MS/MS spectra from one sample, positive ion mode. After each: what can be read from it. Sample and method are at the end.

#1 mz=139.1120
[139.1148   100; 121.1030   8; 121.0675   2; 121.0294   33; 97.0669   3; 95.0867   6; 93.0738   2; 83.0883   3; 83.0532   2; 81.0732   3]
No confident match or formula. Eluted at 828 s.

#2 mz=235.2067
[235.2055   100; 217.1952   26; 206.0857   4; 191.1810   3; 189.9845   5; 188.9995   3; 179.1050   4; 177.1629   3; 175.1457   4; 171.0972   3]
Ion formula C16H27O+; adduct and structure open. Eluted at 830 s.
Peak assignments: 177.1629 C13H21+ | 191.1810 C14H23+ | 217.1952 C16H25+ | 235.2055 C16H27O+ precursor
Ranked candidates for C16H26O [M+H]+: CCCC1OC2CCCCC2C2=CCCCC21: 0.15 | CC(C)C1OC2CCCCC2C2=CCCCC21: 0.08 | 4-(2,2,4,6,6-pentamethylcyclohex-3-en-1-yl)pent-3-en-2-one, CC(=O)C=C(C)C1C(C)(C)C=C(C)CC1(C)C: 0.07 | not listed: 0.70

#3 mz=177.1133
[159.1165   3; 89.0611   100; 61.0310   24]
Ion formula C8H17O4+; adduct and structure open. Eluted at 837 s.
Peak assignments: 89.0611 C4H9O2+

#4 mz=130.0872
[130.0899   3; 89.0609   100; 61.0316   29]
Ion formula C6H12NO2+; adduct and structure open. Eluted at 842 s.
Peak assignments: 89.0609 C4H9O2+

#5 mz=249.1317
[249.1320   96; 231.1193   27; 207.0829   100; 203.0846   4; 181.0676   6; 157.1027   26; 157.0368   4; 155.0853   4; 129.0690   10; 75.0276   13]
Tentative composition C15H21OS+. Eluted at 842 s.
Peak assignments: 75.0276 C3H7S+ | 157.1027 C12H13+ | 181.0676 C10H13OS+ | 207.0829 C12H15OS+ | 231.1193 C15H19S+ | 249.1320 C15H21OS+ precursor

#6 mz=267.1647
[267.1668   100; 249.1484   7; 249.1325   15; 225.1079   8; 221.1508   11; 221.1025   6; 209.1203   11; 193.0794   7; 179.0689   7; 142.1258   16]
Unassigned. Eluted at 842 s.

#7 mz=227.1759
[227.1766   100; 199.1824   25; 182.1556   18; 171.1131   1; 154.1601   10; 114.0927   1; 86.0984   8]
Ion C12H23N2O2+, likely [M+H]+ of C12H22N2O2; structure open. Class: Carboxylic acids and derivatives. Eluted at 856 s.
Peak assignments: 114.0927 C6H12NO+ | 154.1601 C10H20N+ | 182.1556 C11H20NO+ | 199.1824 C11H23N2O+ | 227.1766 C12H23N2O2+ precursor
Ranked candidates for C12H22N2O2 [M+H]+: Cyclo(L-leucyl-leucyl), CC(C)CC1NC(=O)C(CC(C)C)NC1=O: 0.28 | Cyclo-(Leu-Ile), CCC(C)C1N=C(O)C(CC(C)C)N=C1O: 0.14 | cyclo(L-isoleucyl-isoleucyl), CCC(C)C1NC(=O)C(C(C)CC)NC1=O: 0.07 | not listed: 0.51

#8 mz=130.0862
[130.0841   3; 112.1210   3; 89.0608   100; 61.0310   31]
Ion formula C6H12NO2+; adduct and structure open. Eluted at 864 s.
Peak assignments: 89.0608 C4H9O2+

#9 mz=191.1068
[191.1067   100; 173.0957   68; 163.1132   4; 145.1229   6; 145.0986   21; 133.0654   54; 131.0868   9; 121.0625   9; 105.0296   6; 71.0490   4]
Ion C12H15O2+, likely [M+H]+ of C12H14O2; structure open. Eluted at 866 s.
Peak assignments: 71.0490 C4H7O+ | 131.0868 C10H11+ | 133.0654 C9H9O+ | 163.1132 C11H15O+ | 173.0957 C12H13O+ | 191.1067 C12H15O2+ precursor
Ranked candidates for C12H14O2 [M+H]+: 1-phenylhexane-1,5-dione, CC(=O)CCCC(=O)c1ccccc1: 0.13 | not listed: 0.87

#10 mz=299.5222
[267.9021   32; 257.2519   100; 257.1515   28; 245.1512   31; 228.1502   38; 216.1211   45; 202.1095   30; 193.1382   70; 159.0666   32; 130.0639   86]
Unassigned. Eluted at 870 s.

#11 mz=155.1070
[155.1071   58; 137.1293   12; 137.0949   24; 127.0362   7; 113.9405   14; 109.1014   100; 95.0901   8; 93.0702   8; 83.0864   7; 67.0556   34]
Ion formula C9H15O2+; adduct and structure open. Eluted at 874 s.
Peak assignments: 67.0556 C5H7+ | 83.0864 C6H11+ | 93.0702 C7H9+ | 109.1014 C8H13+ | 155.1071 C9H15O2+ precursor

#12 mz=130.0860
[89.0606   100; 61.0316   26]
Ion formula C6H12NO2+; adduct and structure open. Eluted at 883 s.
Peak assignments: 89.0606 C4H9O2+

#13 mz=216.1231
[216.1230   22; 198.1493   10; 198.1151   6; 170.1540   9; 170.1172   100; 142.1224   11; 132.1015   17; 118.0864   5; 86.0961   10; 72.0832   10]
Ion C10H18NO4+, likely [M+H]+ of C10H17NO4; structure open. Eluted at 907 s.
Peak assignments: 86.0961 C5H12N+ | 118.0864 C5H12NO2+ | 132.1015 C6H14NO2+ | 142.1224 C8H16NO+ | 170.1172 C9H16NO2+ | 216.1230 C10H18NO4+ precursor

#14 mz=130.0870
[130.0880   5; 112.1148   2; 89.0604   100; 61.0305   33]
Ion formula C6H12NO2+; adduct and structure open. Eluted at 915 s.
Peak assignments: 89.0604 C4H9O2+ | 130.0880 C6H12NO2+ precursor

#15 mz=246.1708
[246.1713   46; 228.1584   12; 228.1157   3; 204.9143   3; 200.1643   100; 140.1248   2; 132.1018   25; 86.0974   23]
Ion formula C12H24NO4+; adduct and structure open. Class: Carboxylic acids and derivatives. Eluted at 936 s.
Peak assignments: 86.0974 C5H12N+ | 132.1018 C6H14NO2+ | 200.1643 C11H22NO2+ | 228.1584 C12H22NO3+ | 246.1713 C12H24NO4+ precursor

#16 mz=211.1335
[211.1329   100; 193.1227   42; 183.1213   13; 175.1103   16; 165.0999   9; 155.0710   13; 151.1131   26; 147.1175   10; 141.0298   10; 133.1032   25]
Ion formula C12H19O3+; adduct and structure open. Eluted at 970 s.
Peak assignments: 147.1175 C11H15+ | 151.1131 C10H15O+ | 155.0710 C8H11O3+ | 193.1227 C12H17O2+ | 211.1329 C12H19O3+ precursor
Ranked candidates for C12H18O3 [M+H]+: Jasmonic acid, CCC=CCC1C(=O)CCC1CC(=O)O: 0.07 | Calamusin I, CC1(O)CCC(O)C2(C)CCC(=O)C=C12: 0.03 | not listed: 0.90

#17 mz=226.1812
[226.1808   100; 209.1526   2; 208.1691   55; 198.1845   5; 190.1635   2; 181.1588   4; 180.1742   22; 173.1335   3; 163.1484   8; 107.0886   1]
Ion formula C13H24NO2+; adduct and structure open. Eluted at 972 s.
Peak assignments: 163.1484 C12H19+ | 173.1335 C13H17+ | 180.1742 C12H22N+ | 181.1588 C12H21O+ | 198.1845 C12H24NO+ | 208.1691 C13H22NO+ | 209.1526 C13H21O2+ | 226.1808 C13H24NO2+ precursor

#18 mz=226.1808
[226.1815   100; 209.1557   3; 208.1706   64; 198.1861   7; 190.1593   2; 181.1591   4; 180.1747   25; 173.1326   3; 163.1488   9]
Ion formula C13H24NO2+; adduct and structure open. Eluted at 973 s.
Peak assignments: 163.1488 C12H19+ | 173.1326 C13H17+ | 180.1747 C12H22N+ | 181.1591 C12H21O+ | 198.1861 C12H24NO+ | 208.1706 C13H22NO+ | 209.1557 C13H21O2+ | 226.1815 C13H24NO2+ precursor

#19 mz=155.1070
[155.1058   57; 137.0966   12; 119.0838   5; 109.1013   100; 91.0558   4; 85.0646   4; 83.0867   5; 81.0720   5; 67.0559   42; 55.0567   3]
Ion formula C9H15O2+; adduct and structure open. Eluted at 985 s.
Peak assignments: 83.0867 C6H11+ | 85.0646 C5H9O+ | 109.1013 C8H13+ | 137.0966 C9H13O+ | 155.1058 C9H15O2+ precursor

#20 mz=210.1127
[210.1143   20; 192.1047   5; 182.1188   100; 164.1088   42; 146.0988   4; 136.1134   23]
Ion C11H16NO3+, likely [M+H]+ of C11H15NO3; structure open. Eluted at 993 s.
Peak assignments: 136.1134 C9H14N+ | 182.1188 C10H16NO2+ | 210.1143 C11H16NO3+ precursor

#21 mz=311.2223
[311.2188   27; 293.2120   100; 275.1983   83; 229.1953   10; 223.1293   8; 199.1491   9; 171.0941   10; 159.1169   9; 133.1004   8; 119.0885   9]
Ion C18H31O4+, likely [M+H]+ of C18H30O4; structure open. Eluted at 996 s.
Peak assignments: 133.1004 C10H13+ | 159.1169 C12H15+ | 199.1491 C15H19+ | 229.1953 C17H25+ | 293.2120 C18H29O3+ | 311.2188 C18H31O4+ precursor

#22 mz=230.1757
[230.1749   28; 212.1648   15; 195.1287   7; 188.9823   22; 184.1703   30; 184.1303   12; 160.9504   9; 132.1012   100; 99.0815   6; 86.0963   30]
Ion C12H24NO3+, likely [M+H]+ of C12H23NO3; structure open. Class: Carboxylic acids and derivatives. Eluted at 1002 s.
Peak assignments: 86.0963 C5H12N+ | 99.0815 C6H11O+ | 132.1012 C6H14NO2+ | 184.1703 C11H22NO+ | 212.1648 C12H22NO2+ | 230.1749 C12H24NO3+ precursor

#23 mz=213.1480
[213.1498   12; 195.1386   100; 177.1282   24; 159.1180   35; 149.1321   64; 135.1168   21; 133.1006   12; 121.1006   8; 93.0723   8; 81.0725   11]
Tentative composition C12H21O3+. Eluted at 1024 s.
Peak assignments: 121.1006 C9H13+ | 133.1006 C10H13+ | 135.1168 C10H15+ | 149.1321 C11H17+ | 159.1180 C12H15+ | 177.1282 C12H17O+ | 195.1386 C12H19O2+ | 213.1498 C12H21O3+ precursor

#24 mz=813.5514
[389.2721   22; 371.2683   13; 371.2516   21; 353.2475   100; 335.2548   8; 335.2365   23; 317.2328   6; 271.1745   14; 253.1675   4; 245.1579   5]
Ion formula C48H77O10+; adduct and structure open. Class: Steroids and steroid derivatives. Eluted at 1025 s.
Peak assignments: 317.2328 C17H33O5+ | 335.2365 C24H31O+ | 353.2475 C24H33O2+ | 389.2721 C24H37O4+
Ranked candidates for C24H38O5 [2M+H]+: 7-Ketodeoxycholic acid, CC(CCC(=O)O)C1CCC2C3C(=O)CC4CC(O)CCC4(C)C3CC(O)C12C: 0.30 | not listed: 0.70

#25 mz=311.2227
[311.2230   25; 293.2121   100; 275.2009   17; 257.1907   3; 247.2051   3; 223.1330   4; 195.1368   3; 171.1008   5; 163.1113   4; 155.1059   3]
Ion formula C18H31O4+; adduct and structure open. Eluted at 1036 s.
Peak assignments: 163.1113 C11H15O+ | 171.1008 C9H15O3+ | 275.2009 C18H27O2+ | 293.2121 C18H29O3+ | 311.2230 C18H31O4+ precursor

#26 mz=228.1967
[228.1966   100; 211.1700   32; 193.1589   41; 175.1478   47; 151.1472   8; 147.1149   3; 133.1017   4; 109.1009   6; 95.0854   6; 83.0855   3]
Ion formula C13H26NO2+; adduct and structure open. Class: Fatty Acyls. Eluted at 1043 s.
Peak assignments: 83.0855 C6H11+ | 95.0854 C7H11+ | 109.1009 C8H13+ | 133.1017 C10H13+ | 175.1478 C13H19+ | 193.1589 C13H21O+ | 211.1700 C13H23O2+ | 228.1966 C13H26NO2+ precursor

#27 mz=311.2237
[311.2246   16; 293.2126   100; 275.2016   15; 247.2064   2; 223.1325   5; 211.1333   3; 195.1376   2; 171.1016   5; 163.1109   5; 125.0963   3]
Ion formula C18H31O4+; adduct and structure open. Eluted at 1044 s.
Peak assignments: 171.1016 C9H15O3+ | 223.1325 C13H19O3+ | 275.2016 C18H27O2+ | 293.2126 C18H29O3+ | 311.2246 C18H31O4+ precursor

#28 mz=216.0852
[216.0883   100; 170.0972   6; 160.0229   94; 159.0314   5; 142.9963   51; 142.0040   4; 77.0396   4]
Unassigned. Eluted at 1073 s.

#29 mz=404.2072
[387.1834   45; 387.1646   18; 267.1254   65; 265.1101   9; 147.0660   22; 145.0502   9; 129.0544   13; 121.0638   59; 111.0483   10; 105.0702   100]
Ion formula C22H30NO6+; adduct and structure open. Eluted at 1092 s.
Peak assignments: 105.0702 C8H9+ | 129.0544 C6H9O3+ | 145.0502 C6H9O4+ | 147.0660 C6H11O4+ | 387.1834 C22H27O6+

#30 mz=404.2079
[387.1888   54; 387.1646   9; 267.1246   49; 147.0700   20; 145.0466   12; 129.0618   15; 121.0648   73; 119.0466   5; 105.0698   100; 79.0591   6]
Ion formula C22H30NO6+; adduct and structure open. Another ion of the same compound would help confirm this. Eluted at 1094 s.
Peak assignments: 105.0698 C8H9+ | 121.0648 C8H9O+ | 267.1246 C14H19O5+

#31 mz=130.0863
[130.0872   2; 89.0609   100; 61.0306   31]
Ion formula C6H12NO2+; adduct and structure open. Eluted at 1094 s.
Peak assignments: 89.0609 C4H9O2+ | 130.0872 C6H12NO2+ precursor

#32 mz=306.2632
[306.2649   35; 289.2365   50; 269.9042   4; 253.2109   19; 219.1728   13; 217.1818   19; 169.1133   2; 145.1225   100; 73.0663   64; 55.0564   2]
Ion formula C16H36NO4+; adduct and structure open. Class: Organooxygen compounds. Eluted at 1099 s.
Peak assignments: 145.1225 C8H17O2+ | 217.1818 C12H25O3+ | 289.2365 C16H33O4+ | 306.2649 C16H36NO4+ precursor

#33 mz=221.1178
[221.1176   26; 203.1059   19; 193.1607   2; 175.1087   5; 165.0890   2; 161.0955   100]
Ion formula C13H17O3+; adduct and structure open. Eluted at 1100 s.
Peak assignments: 161.0955 C11H13O+ | 203.1059 C13H15O2+ | 221.1176 C13H17O3+ precursor

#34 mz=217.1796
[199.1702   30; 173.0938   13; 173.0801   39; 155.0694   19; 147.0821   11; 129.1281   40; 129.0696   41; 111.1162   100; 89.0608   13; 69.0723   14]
Ion C12H25O3+, likely [M+H]+ of C12H24O3; structure open. Eluted at 1102 s.
Peak assignments: 111.1162 C8H15+ | 129.1281 C8H17O+ | 199.1702 C12H23O2+
Ranked candidates for C12H24O3 [M+H]+: CC(C)C(=O)OCC(C)(C)C(O)C(C)C: 0.19 | 3-hydroxy-2,4,4-trimethylpentyl 2-methylpropanoate, CC(C)C(=O)OCC(C)C(O)C(C)(C)C: 0.03 | Propanoic acid, 2-methyl-, 2-ethyl-3-hydroxyhexyl ester, CCCC(O)C(CC)COC(=O)C(C)C: 0.03 | not listed: 0.75

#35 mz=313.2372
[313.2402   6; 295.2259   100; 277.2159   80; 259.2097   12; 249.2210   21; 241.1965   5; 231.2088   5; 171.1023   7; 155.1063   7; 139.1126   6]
Ion formula C18H33O4+; adduct and structure open. Another ion of the same compound would help confirm this. Eluted at 1105 s.
Peak assignments: 139.1126 C9H15O+ | 155.1063 C9H15O2+ | 171.1023 C9H15O3+ | 241.1965 C18H25+ | 249.2210 C17H29O+ | 277.2159 C18H29O2+ | 295.2259 C18H31O3+ | 313.2402 C18H33O4+ precursor

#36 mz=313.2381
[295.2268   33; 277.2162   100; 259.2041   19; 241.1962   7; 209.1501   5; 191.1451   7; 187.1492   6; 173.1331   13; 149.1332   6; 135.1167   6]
Ion formula C18H33O4+; adduct and structure open. Eluted at 1109 s.
Peak assignments: 135.1167 C10H15+ | 149.1332 C11H17+ | 241.1962 C18H25+ | 277.2162 C18H29O2+ | 295.2268 C18H31O3+

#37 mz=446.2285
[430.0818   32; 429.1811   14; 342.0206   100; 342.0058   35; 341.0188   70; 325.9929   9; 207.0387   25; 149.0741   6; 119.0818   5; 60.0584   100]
Unknown. Eluted at 1128 s.

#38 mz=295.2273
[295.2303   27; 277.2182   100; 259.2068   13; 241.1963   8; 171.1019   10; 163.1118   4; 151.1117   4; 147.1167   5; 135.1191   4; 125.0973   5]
Ion formula C18H31O3+; adduct and structure open. Eluted at 1131 s.
Peak assignments: 125.0973 C8H13O+ | 147.1167 C11H15+ | 163.1118 C11H15O+ | 171.1019 C9H15O3+ | 241.1963 C18H25+ | 259.2068 C18H27O+ | 277.2182 C18H29O2+ | 295.2303 C18H31O3+ precursor

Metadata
Species: Aspergillus sydowii
MS platform: TripleTOF 5600
Preparation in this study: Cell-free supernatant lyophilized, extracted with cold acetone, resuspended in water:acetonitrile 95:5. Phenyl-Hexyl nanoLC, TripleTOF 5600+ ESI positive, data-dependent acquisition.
Treatment: 5.13 M NaCl
Method: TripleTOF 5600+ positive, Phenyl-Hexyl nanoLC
Strain: EXF-12860
Time: 4 days
Material: culture supernatant
Data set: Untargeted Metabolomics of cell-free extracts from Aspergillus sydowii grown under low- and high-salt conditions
